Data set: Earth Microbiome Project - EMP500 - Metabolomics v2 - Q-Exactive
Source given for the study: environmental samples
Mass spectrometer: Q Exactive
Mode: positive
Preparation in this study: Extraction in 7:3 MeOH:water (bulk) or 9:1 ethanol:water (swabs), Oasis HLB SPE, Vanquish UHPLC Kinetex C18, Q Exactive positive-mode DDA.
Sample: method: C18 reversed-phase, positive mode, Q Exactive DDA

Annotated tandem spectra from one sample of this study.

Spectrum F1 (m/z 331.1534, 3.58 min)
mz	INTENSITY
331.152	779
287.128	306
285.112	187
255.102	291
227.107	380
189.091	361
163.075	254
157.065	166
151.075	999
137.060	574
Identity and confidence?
Unknown.

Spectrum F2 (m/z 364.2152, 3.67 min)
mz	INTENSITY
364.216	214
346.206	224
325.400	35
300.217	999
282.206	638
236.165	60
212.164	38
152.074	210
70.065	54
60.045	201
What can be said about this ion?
Best ion formula, uncertain: C17H34NO5S+. (p = 0.86).
Fragment ions: 364.216 C17H34NO5S+ (precursor); 346.206 C17H32NO4S+; 300.217 C16H30NO4+; 282.206 C16H28NO3+; 236.165 C14H22NO2+; 152.074 C5H14NO2S+; 70.065 C4H8N+; 60.045 C2H6NO+
Structure candidates for C17H33NO5S [M+H]+, most likely first: CCCCCCCCCCC(O)C(=O)NC(CCS(C)=O)C(=O)O (in silico), p=8%; CCCCCCCCCC(O)CC(=O)NC(CCS(C)=O)C(=O)O (in silico), p=7%; not listed, p=85%

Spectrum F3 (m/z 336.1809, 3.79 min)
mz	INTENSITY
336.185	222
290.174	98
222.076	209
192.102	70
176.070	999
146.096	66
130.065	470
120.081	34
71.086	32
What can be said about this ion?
Ion C18H26NO5+, likely [M+H]+ of C18H25NO5; structure open. Class: Carboxylic acids and derivatives. (p = 0.99).
Fragment ions: 290.174 C17H24NO3+; 222.076 C11H12NO4+; 192.102 C11H14NO2+; 176.070 C10H10NO2+; 146.096 C10H12N+; 130.065 C9H8N+
Structure candidates for C18H25NO5 [M+H]+, most likely first: CCCCCC(=O)CC(NC(Cc1ccccc1)C(=O)O)C(=O)O (in silico), p=17%; not listed, p=83%
